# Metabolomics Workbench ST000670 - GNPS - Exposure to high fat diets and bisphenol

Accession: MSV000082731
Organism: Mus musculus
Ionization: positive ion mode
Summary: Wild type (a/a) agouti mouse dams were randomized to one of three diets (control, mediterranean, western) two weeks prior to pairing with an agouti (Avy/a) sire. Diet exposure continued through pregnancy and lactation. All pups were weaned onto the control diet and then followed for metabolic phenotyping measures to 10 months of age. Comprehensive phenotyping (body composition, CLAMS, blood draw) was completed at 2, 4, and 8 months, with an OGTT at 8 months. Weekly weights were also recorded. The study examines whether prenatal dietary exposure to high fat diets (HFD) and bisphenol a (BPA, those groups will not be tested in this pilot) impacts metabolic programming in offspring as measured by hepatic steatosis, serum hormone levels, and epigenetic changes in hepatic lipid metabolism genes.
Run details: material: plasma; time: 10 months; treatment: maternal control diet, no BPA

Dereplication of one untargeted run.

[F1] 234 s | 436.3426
149.0230 / 999 C8H5O3+ | 167.0331 / 148 C8H7O4+ | 261.1467 / 68 | 279.1618 / 126 | 341.3559 / 62 | 381.3031 / 73 | 381.3840 / 44 | 391.2843 / 580 C24H39O4+ loss of C2H7N | 394.3800 / 47 | 436.3407 / 652 C26H46NO4+ (precursor)
ID: C26H46NO4+; most likely C26H42O4 as [M+NH4]+. No structure assigned. Likely class: Benzene and substituted derivatives. Estimated probability 0.93.

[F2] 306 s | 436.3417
71.0870 / 30 | 149.0235 / 999 C8H5O3+ | 167.0339 / 174 C8H7O4+ | 261.1100 / 26 | 275.1655 / 24 | 279.1602 / 114 C16H23O4+ | 391.2826 / 616 C24H39O4+ loss of C2H7N | 419.1615 / 46 | 419.3154 / 87 C26H43O4+ loss of NH3 | 436.3423 / 594 C26H46NO4+ (precursor)
ID: C26H46NO4+; most likely C26H42O4 as [M+NH4]+. No structure assigned. Likely class: Benzene and substituted derivatives. Estimated probability 0.94.

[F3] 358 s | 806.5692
86.0978 / 9 | 125.0001 / 22 C2H6O4P+ | 184.0732 / 369 C5H15NO4P+ | 184.8506 / 9 | 184.9604 / 20 | 185.0664 / 12 | 185.1668 / 9 | 520.3389 / 14 | 803.9857 / 57 | 806.5652 / 999 C46H81NO8P+ (precursor)
ID: [M+H]+ of PC 38:6, C46H80NO8P (rule-based lipid annotation).

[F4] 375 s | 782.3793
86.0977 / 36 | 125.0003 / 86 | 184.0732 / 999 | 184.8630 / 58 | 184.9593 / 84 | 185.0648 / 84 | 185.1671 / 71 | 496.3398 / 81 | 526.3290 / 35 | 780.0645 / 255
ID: Unassigned.

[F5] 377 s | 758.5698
86.0975 / 21 C5H12N+ | 124.9999 / 51 C2H6O4P+ | 184.0728 / 453 C5H15NO4P+ | 184.8618 / 34 | 184.9585 / 35 | 185.0634 / 45 | 185.1664 / 33 | 496.3379 / 47 C24H51NO7P+ | 756.1399 / 129 | 758.5619 / 999 C42H81NO8P+ (precursor)
ID: phosphatidylcholine; PC 34:2; C42H80NO8P; [M+H]+.

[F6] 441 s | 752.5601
294.3152 / 16 C20H40N+ | 307.2994 / 16 C21H39O+ | 337.2729 / 24 C21H37O3+ | 361.2741 / 353 C23H37O3+ | 392.2926 / 207 | 484.2809 / 36 C25H43NO6P+ | 599.5032 / 18 C39H67O4+ | 611.5394 / 120 C41H71O3+ | 617.5121 / 15 | 752.5579 / 999 C43H79NO7P+ (precursor)
ID: [M+H]+ of PE O-38:5, C43H78NO7P. Estimated probability 0.99.

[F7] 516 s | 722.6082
147.1164 / 26 | 161.1314 / 30 | 301.2162 / 33 | 319.2260 / 61 C20H31O3+ | 369.3514 / 999 C27H45+ | 663.5724 / 33 | 671.6099 / 34 | 687.5684 / 64 C47H75O3+ loss of H2O + NH3 | 698.6062 / 179 | 722.6077 / 282 C47H80NO4+ (precursor)
ID: [M+NH4]+ of CE 20:4;O2, C47H76O4. Estimated probability 0.91.

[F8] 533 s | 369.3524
133.0992 / 129 | 135.1163 / 96 C10H15+ | 147.1164 / 82 C11H15+ | 159.1092 / 48 | 161.1320 / 230 C12H17+ | 215.1783 / 72 C16H23+ | 229.1971 / 77 | 247.2427 / 60 C18H31+ | 287.2755 / 108 C21H35+ loss of C6H10 | 369.3519 / 999 C27H45+ (precursor)
ID: The ion is C27H45+. Possibly formed in the source. Estimated probability 0.98.

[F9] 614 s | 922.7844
269.2263 / 74 C20H29+ | 287.2367 / 115 C20H31O+ | 337.2737 / 89 C21H37O3+ | 339.2893 / 100 C21H39O3+ | 599.5018 / 63 C39H67O4+ | 601.5149 / 999 | 623.5003 / 437 C41H67O4+ | 625.5160 / 404 C41H69O4+ | 905.7551 / 460 C59H101O6+ loss of NH3 | 922.7785 / 963 C59H104NO6+ (precursor)
ID: [M+NH4]+ of TG 56:7, C59H100O6 (rule-based lipid annotation).

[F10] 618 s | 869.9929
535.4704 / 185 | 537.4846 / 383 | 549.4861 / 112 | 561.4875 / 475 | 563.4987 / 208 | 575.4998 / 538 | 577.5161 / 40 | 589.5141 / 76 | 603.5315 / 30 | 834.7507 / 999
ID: Unknown.

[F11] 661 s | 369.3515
133.1011 / 42 C10H13+ | 135.1170 / 82 C10H15+ | 147.1170 / 139 C11H15+ | 149.1327 / 49 C11H17+ | 161.1328 / 150 C12H17+ | 175.1482 / 66 C13H19+ | 215.1796 / 49 C16H23+ | 243.2112 / 55 C18H27+ | 259.2427 / 42 C19H31+ | 369.3525 / 999 C27H45+ (precursor)
ID: The ion is C27H45+. Likely class: Steroids and steroid derivatives. Estimated probability 1.00.

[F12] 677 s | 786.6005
184.0732 / 337 C5H15NO4P+ | 369.3521 / 308 C27H45+ | 383.3661 / 13 | 397.3813 / 38 C29H49+ | 439.3805 / 15 C27H51O4+ | 565.5562 / 36 C37H73O3+ | 602.5283 / 29 | 656.4436 / 11 | 656.6164 / 18 C40H82NO5+ | 786.5991 / 999 C44H85NO8P+ (precursor)
ID: Lipid: PC 36:2 (C44H84NO8P, [M+H]+).

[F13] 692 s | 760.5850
124.9984 / 6 | 184.0729 / 261 C5H15NO4P+ | 185.0754 / 14 | 186.0751 / 7 | 391.2825 / 12 C24H39O4+ | 496.3525 / 5 | 619.3815 / 8 | 619.5240 / 12 C39H72O3P+ | 619.6008 / 213 C41H79O3+ | 760.5825 / 999 C42H83NO8P+ (precursor)
ID: phosphatidylcholine; PC 34:1; C42H82NO8P; [M+H]+.
